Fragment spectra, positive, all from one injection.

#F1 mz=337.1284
[119.0850 (22)(C9H11+) 133.1007 (18)(C10H13+) 145.1008 (16)(C11H13+ (C6H8O7 lost)) 149.0594 (13)(C9H9O2+ (C8H12O5 lost)) 159.1165 (14)(C12H15+ (C5H6O7 lost)) 161.0957 (100)(C11H13O+ (C6H8O6 lost)) 173.0958 (91)(C12H13O+ (C5H8O6 lost)) 187.1114 (36)(C13H15O+ (C4H6O6 lost)) 215.1064 (28)(C14H15O2+ (C3H6O5 lost)) 233.1171 (64)(C14H17O3+ (C3H4O4 lost))]
Annotation: C17H21O7+; most likely C17H20O7 as [M+H]+. No structure assigned. Retention time: 613 s.

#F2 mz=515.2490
[103.0385 (9) 107.0851 (12)(C8H11+) 127.0386 (16) 133.1008 (67)(C10H13+) 135.0800 (7)(C9H11O+) 137.0957 (42)(C9H13O+) 145.0492 (8)(C6H9O4+) 149.1322 (10)(C11H17+) 173.1323 (9)(C13H17+) 191.1429 (100)(C13H19O+)]
Annotation: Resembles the [M+H]+ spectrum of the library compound (CC1=C(C=CC(C)OC2OC(CO)C(O)C(O)C2OC2OCC(O)(CO)C2O)C(C)(C)CC(=O)C1, m/z 503.2487); the precursor differs by +C. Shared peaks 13, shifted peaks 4. So [M+H]+ of C25H38O11. Treat the relationship as a lead only. Retention time: 614 s.

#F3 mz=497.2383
[103.0386 (9)(C4H7O3+) 107.0487 (5)(C7H7O+) 107.0850 (15)(C8H11+) 127.0385 (18)(C6H7O3+) 133.1007 (46)(C10H13+) 137.0957 (29)(C9H13O+) 145.0855 (10)(C7H13O3+) 149.1320 (9)(C11H17+) 173.1325 (9)(C13H17+) 191.1428 (100)(C13H19O+)]
Annotation: Ion formula C25H37O10+; adduct and structure open. Retention time: 614 s.

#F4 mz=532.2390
[97.9630 (2) 103.0539 (5)(C8H7+) 119.1495 (3) 127.0747 (11)(C7H11O2+) 131.0487 (100)(C9H7O+) 145.0855 (38)(C7H13O3+) 157.1007 (2) 163.0750 (32)(C10H11O2+) 226.8467 (3) 280.9701 (3)]
Annotation: Ion C24H38NO12+; neutral C24H34O12, RDBE 8; structure open. Retention time: 615 s.

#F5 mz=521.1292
[147.0440 (4)(C9H7O2+) 153.0181 (36)(C7H5O4+) 171.0287 (25)(C7H7O5+) 179.0338 (3) 273.0757 (100)(C15H13O5+)]
Annotation: Ion formula C24H25O13+; adduct and structure open. Likely class: Flavonoids. Retention time: 615 s.

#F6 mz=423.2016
[97.0279 (68)(C5H5O2+) 109.0279 (48)(C6H5O2+) 109.1007 (83)(C8H13+) 119.0850 (30)(C9H11+) 127.0385 (45)(C6H7O3+) 133.1008 (24)(C10H13+) 135.1164 (100)(C10H15+) 137.0957 (28)(C9H13O+) 175.1478 (52)(C13H19+) 193.1583 (75)(C13H21O+)]
Annotation: Ion formula C22H31O8+; adduct and structure open. Retention time: 616 s.

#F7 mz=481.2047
[127.0386 (11)(C6H7O3+) 135.1166 (8)(C10H15+) 193.1585 (9)(C13H21O+) 233.1510 (25)(C13H22NaO2+) 271.0421 (11)(C9H12NaO8+) 377.1931 (11)(C19H30NaO6+ (C3H4O4 lost)) 395.2036 (59)(C19H32NaO7+ (C3H2O3 lost)) 419.2033 (9)(C21H32NaO7+ (CH2O3 lost)) 437.2139 (100)(C21H34NaO8+ (CO2 lost)) 481.2036 (34)(C22H34NaO10+ precursor)]
Annotation: C22H34NaO10+; most likely C22H34O10 as [M+Na]+. No structure assigned. Retention time: 617 s.
Chance of each structure for C22H34O10 [M+Na]+: 0.35 CC1=CC(=O)CC(C)(C)C1CCC(C)OC1OC(COC(=O)CC(=O)O)C(O)C(O)C1O; 0.65 other

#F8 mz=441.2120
[95.0852 (18)(C7H11+) 109.1006 (64)(C8H13+) 119.0851 (22)(C9H11+) 127.0386 (51)(C6H7O3+) 133.1008 (20)(C10H13+) 135.1164 (100)(C10H15+) 137.0957 (21)(C9H13O+) 175.1480 (54)(C13H19+) 193.1583 (87)(C13H21O+) 211.1693 (18)(C13H23O2+)]
Annotation: Ion formula C22H33O9+; adduct and structure open. Retention time: 617 s.

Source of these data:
Source: Sorghum bicolor
Acquired on: Orbitrap Fusion
Method: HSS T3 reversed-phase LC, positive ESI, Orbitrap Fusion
Material: root
Strain: accession PI29
Dataset: Sorghum Root Metabolomics
